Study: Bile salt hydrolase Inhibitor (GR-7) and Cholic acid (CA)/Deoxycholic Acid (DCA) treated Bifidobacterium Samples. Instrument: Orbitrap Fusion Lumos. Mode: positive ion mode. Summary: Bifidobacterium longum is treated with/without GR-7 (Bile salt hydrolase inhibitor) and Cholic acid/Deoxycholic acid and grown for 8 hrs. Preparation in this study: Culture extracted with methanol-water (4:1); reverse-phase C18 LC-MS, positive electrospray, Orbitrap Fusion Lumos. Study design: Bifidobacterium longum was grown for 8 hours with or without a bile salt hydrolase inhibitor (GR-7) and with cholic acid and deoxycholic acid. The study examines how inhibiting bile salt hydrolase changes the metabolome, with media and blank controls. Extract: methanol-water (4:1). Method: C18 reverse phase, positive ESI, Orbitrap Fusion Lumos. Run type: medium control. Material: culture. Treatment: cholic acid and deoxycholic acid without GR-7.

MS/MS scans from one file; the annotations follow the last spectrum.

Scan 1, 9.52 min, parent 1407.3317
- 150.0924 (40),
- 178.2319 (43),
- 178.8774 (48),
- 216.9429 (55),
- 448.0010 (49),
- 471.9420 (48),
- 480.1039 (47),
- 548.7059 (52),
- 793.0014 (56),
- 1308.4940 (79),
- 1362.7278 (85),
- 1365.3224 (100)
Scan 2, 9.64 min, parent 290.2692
- 57.0698 (5) [C4H9+],
- 58.0650 (3) [C3H8N+],
- 71.0855 (2) [C5H11+],
- 74.0599 (4) [C3H8NO+],
- 81.0319 (1),
- 86.0599 (1),
- 88.0756 (20) [C4H10NO+],
- 106.9392 (1),
- 118.0861 (4) [C5H12NO2+],
- 122.0810 (4) [C4H12NO3+],
- 175.1286 (1),
- 184.1005 (1),
- 242.2476 (40) [C15H32NO+ (CH4O2 lost)],
- 272.2584 (2) [C16H34NO2+ (H2O lost)],
- 290.2689 (100) [C16H36NO3+ precursor]
Scan 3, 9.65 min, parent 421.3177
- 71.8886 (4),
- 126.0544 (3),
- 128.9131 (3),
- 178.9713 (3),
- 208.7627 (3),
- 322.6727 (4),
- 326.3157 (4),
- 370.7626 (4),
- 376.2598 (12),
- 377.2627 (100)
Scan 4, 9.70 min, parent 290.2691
- 57.0698 (2) [C4H9+],
- 62.8881 (2),
- 66.0098 (2),
- 71.0855 (3) [C5H11+],
- 74.0599 (6) [C3H8NO+],
- 88.0756 (19) [C4H10NO+],
- 118.0863 (4) [C5H12NO2+],
- 122.0813 (5) [C4H12NO3+],
- 188.2119 (2),
- 237.0899 (2),
- 242.2479 (40) [C15H32NO+ (CH4O2 lost)],
- 272.2585 (3) [C16H34NO2+ (H2O lost)],
- 290.2692 (100) [C16H36NO3+ precursor]
Scan 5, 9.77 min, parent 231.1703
- 55.0542 (4) [C4H7+],
- 57.0698 (7) [C4H9+],
- 58.0651 (82) [C3H8N+],
- 59.0684 (21),
- 62.0600 (8) [C2H8NO+],
- 69.0697 (8) [C5H9+],
- 71.0854 (3),
- 72.0806 (44) [C4H10N+],
- 86.0963 (100) [C5H12N+],
- 132.1016 (3),
- 185.1655 (2),
- 213.2410 (8),
- 231.1699 (2) [C11H23N2O3+ precursor]
Scan 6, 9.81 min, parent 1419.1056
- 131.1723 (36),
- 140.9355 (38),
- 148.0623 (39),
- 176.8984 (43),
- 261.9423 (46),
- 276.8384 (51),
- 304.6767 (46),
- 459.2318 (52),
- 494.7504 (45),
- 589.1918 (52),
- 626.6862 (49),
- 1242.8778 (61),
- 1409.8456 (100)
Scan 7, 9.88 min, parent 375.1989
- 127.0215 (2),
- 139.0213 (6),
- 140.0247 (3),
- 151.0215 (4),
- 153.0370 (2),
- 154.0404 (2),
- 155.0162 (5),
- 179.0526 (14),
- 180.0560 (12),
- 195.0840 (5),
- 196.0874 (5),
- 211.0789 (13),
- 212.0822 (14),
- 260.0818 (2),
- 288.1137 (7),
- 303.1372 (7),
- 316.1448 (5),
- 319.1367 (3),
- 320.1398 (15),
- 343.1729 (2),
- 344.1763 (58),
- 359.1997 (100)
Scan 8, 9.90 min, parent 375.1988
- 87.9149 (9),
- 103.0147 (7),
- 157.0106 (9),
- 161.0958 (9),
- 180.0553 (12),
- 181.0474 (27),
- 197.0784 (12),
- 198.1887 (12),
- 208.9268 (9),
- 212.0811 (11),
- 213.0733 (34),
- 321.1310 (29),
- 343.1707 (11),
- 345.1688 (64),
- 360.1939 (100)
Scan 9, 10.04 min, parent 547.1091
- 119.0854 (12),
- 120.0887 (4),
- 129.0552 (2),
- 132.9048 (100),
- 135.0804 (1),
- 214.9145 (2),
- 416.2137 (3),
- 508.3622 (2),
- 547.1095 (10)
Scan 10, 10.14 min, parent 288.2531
- 57.0698 (7) [C4H9+],
- 65.9339 (2),
- 70.0649 (3) [C4H8N+],
- 73.0283 (37) [C3H5O2+],
- 75.9765 (2),
- 98.0601 (4) [C5H8NO+],
- 102.0548 (5) [C4H8NO2+],
- 110.1295 (2),
- 116.0705 (43) [C5H10NO2+],
- 125.0233 (2),
- 288.2536 (100) [C16H34NO3+ precursor]
Scan 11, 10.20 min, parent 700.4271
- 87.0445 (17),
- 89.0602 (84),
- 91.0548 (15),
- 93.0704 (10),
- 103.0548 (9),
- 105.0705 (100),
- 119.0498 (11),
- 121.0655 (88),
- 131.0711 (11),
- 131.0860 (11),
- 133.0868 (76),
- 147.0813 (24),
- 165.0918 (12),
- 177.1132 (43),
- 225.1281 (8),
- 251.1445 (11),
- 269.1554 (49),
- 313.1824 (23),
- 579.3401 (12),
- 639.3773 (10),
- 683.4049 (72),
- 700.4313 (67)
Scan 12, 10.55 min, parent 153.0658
- 50.9275 (2),
- 53.0386 (7) [C4H5+],
- 78.9823 (2),
- 80.0494 (10) [C5H6N+ (C2H3NO2 lost)],
- 82.0650 (3),
- 84.0443 (5) [C4H6NO+ (C3H3NO lost)],
- 92.0494 (39) [C6H6N+ (CH3NO2 lost)],
- 95.0127 (3) [C5H3O2+ (C2H6N2 lost)],
- 96.0445 (5),
- 108.0443 (14) [C6H6NO+ (CH3NO lost)],
- 110.0600 (11),
- 122.0237 (3),
- 126.0550 (12),
- 135.0918 (4),
- 136.0395 (4) [C7H6NO2+ (NH3 lost)],
- 153.0660 (100) [C7H9N2O2+ precursor]
Scan 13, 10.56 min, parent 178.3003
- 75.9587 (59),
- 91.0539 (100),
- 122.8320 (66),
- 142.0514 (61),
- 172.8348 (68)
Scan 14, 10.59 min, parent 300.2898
- 57.0698 (5) [C4H9+],
- 58.0651 (17) [C3H8N+],
- 71.0854 (2) [C5H11+],
- 85.1010 (2) [C6H13+],
- 104.0705 (15) [C4H10NO2+],
- 300.2900 (100) [C18H38NO2+ precursor]
Scan 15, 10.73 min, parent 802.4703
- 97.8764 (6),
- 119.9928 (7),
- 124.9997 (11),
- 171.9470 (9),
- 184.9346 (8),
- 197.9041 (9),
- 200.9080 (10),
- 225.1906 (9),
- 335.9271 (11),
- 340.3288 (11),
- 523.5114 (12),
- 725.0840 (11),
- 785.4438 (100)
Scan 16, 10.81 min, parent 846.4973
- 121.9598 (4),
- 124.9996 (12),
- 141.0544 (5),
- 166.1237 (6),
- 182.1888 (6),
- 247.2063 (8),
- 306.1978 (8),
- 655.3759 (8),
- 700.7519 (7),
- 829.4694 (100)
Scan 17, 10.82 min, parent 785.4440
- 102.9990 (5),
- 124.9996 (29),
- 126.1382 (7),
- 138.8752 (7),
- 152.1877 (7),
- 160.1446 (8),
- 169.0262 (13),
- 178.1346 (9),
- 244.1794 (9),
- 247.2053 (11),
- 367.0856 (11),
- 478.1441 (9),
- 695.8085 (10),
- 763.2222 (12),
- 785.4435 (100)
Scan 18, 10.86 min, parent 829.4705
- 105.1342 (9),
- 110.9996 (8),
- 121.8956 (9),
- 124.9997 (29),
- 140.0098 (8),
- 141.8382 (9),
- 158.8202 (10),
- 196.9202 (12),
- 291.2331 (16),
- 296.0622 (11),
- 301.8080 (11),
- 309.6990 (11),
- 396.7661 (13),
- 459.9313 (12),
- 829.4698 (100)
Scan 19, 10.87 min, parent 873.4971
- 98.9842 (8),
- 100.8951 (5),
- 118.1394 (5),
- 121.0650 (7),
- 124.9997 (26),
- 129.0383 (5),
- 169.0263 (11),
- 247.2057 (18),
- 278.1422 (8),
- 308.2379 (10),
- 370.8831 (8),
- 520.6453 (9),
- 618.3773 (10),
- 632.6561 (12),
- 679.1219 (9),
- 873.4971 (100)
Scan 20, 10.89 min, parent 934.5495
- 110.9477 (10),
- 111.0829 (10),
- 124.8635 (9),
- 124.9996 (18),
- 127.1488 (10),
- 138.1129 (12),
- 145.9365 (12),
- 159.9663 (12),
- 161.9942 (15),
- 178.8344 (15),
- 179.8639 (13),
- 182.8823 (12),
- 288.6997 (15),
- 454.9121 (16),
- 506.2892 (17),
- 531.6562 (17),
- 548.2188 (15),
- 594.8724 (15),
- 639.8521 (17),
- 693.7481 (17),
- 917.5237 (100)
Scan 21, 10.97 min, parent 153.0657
- 53.0386 (15) [C4H5+],
- 67.0415 (5),
- 70.0650 (3),
- 80.0494 (17) [C5H6N+ (C2H3NO2 lost)],
- 84.0444 (5) [C4H6NO+ (C3H3NO lost)],
- 92.0494 (40) [C6H6N+ (CH3NO2 lost)],
- 95.0131 (3) [C5H3O2+ (C2H6N2 lost)],
- 96.0444 (6),
- 108.0443 (14) [C6H6NO+ (CH3NO lost)],
- 110.0601 (17),
- 126.0550 (19),
- 135.0918 (5),
- 136.0393 (3) [C7H6NO2+ (NH3 lost)],
- 149.9396 (3),
- 153.0660 (100) [C7H9N2O2+ precursor]
Scan 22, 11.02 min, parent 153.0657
- 53.0386 (10) [C4H5+],
- 56.0496 (2) [C3H6N+ (C4H3NO2 lost)],
- 67.0415 (3),
- 80.0494 (13) [C5H6N+ (C2H3NO2 lost)],
- 82.0650 (3) [C5H8N+ (C2HNO2 lost)],
- 84.0445 (5) [C4H6NO+ (C3H3NO lost)],
- 92.0494 (29) [C6H6N+ (CH3NO2 lost)],
- 95.0129 (2) [C5H3O2+ (C2H6N2 lost)],
- 96.0444 (6) [C5H6NO+ (C2H3NO lost)],
- 108.0444 (10) [C6H6NO+ (CH3NO lost)],
- 110.0600 (12) [C6H8NO+ (HNCO lost)],
- 122.0237 (3) [C6H4NO2+ (CH5N lost)],
- 126.0549 (13) [C6H8NO2+ (HCN lost)],
- 153.0660 (100) [C7H9N2O2+ precursor]
Scan 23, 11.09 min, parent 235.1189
- 70.0650 (20) [C4H8N+],
- 72.9958 (5),
- 82.0525 (9),
- 83.0602 (6) [C4H7N2+],
- 110.0711 (64) [C5H8N3+],
- 133.9215 (5),
- 149.0239 (10),
- 162.1024 (9) [C9H12N3+ (C2H3NO2 lost)],
- 235.1187 (100) [C11H15N4O2+ precursor]
Scan 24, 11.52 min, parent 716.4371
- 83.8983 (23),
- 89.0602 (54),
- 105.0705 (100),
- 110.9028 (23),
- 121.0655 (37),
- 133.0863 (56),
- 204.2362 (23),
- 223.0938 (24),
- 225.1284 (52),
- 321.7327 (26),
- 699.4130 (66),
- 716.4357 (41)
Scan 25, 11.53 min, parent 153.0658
- 53.0385 (13) [C4H5+],
- 55.0542 (3),
- 67.0177 (3) [C4H3O+ (C3H6N2O lost)],
- 67.0416 (3),
- 70.0651 (3),
- 78.0336 (3) [C5H4N+ (C2H5NO2 lost)],
- 80.0494 (15) [C5H6N+ (C2H3NO2 lost)],
- 84.0445 (4) [C4H6NO+ (C3H3NO lost)],
- 92.0494 (40) [C6H6N+ (CH3NO2 lost)],
- 96.0446 (6),
- 108.0444 (19) [C6H6NO+ (CH3NO lost)],
- 110.0601 (12),
- 126.0550 (20),
- 132.0451 (3),
- 133.1782 (4),
- 135.0921 (3),
- 136.0398 (4) [C7H6NO2+ (NH3 lost)],
- 153.0660 (100) [C7H9N2O2+ precursor]

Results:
1 (1407.3317): No annotation.
2 (290.2692): C16H36NO3+; most likely C16H35NO3 as [M+H]+. No structure assigned. Likely class: Organonitrogen compounds.
Ranked candidates for C16H35NO3 [M+H]+: N,N-bis(2-hydroxyethyl)dodecan-1-amine oxide, CCCCCCCCCCCC[N+]([O-])(CCO)CCO (0.49); not listed (0.51)
3 (421.3177): No annotation.
4 (290.2691): Best ion formula, uncertain: C16H36NO3+. (p = 0.50).
Ranked candidates for C16H36NO3 [M]+: dodecyl-hydroxy-bis(2-hydroxyethyl)azanium, CCCCCCCCCCCC[N+](O)(CCO)CCO (0.43); not listed (0.57)
5 (231.1703): C11H23N2O3+; most likely C11H22N2O3 as [M+H]+. No structure assigned. Likely class: Carboxylic acids and derivatives. (p = 0.97).
Ranked candidates for C11H22N2O3 [M+H]+: Leucylvaline, CC(C)CC(N)C(=O)NC(C(=O)O)C(C)C (0.08); H-Ile-Val-OH, CCC(C)C(N)C(=O)NC(C(=O)O)C(C)C (0.05); ValylIsoleucine, CCC(C)C(NC(=O)C(N)C(C)C)C(=O)O (0.04); not listed (0.83)
6 (1419.1056): Unassigned.
7 (375.1989): No confident match or formula.
8 (375.1988): No confident match or formula.
9 (547.1091): Not annotated.
10 (288.2531): The ion is C16H34NO3+. (p = 0.99)
11 (700.4271): No confident match or formula.
12 (153.0658): C7H8N2O2, [M+H]+: Cn1ccc(=O)c(C(=N)O)c1 or an isomer (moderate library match).
13 (178.3003): Unknown.
14 (300.2898): The ion is C18H38NO2+.
Ranked candidates: laurcetium, CCCCCCCCCCCC[N+](C)(C)CC(=O)OCC as [M]+ (0.06); carboxymethyl-dimethyl-tetradecylazanium, CCCCCCCCCCCCCC[N+](C)(C)CC(=O)O as [M+H]+ (0.04); not listed (0.90)
15 (802.4703): Unassigned.
16 (846.4973): No confident match or formula.
17 (785.4440): No annotation.
18 (829.4705): Unassigned.
19 (873.4971): No confident match or formula.
20 (934.5495): No annotation.
21 (153.0657): C7H8N2O2, [M+H]+: Cn1ccc(=O)c(C(=N)O)c1 or an isomer (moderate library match). Compound class: Organoheterocyclic compounds > Pyridines and derivatives.
22 (153.0657): N1-Methyl-2-pyridone-5-carboxamide, Cn1cc(C(N)=O)ccc1=O or a close isomer (C7H8N2O2, [M+H]+). Likely class: Pyridines and derivatives. (p = 0.96).
Ranked candidates for C7H8N2O2 [M+H]+: N1-Methyl-2-pyridone-5-carboxamide, Cn1cc(C(N)=O)ccc1=O (0.48); not listed (0.52)
23 (235.1189): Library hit: Cyclo(his-pro); C11H14N4O2; [M+H]+; O=C1NC(Cc2cnc[nH]2)C(=O)N2CCCC12. Belongs to Carboxylic acids and derivatives.
24 (716.4371): Unknown.
25 (153.0658): [M+H]+ of C7H8N2O2; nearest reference Cn1ccc(=O)c(C(=N)O)c1, or a close isomer. The spectrum does not separate it from N1-Methyl-2-pyridone-5-carboxamide (Cn1cc(C(=N)O)ccc1=O).
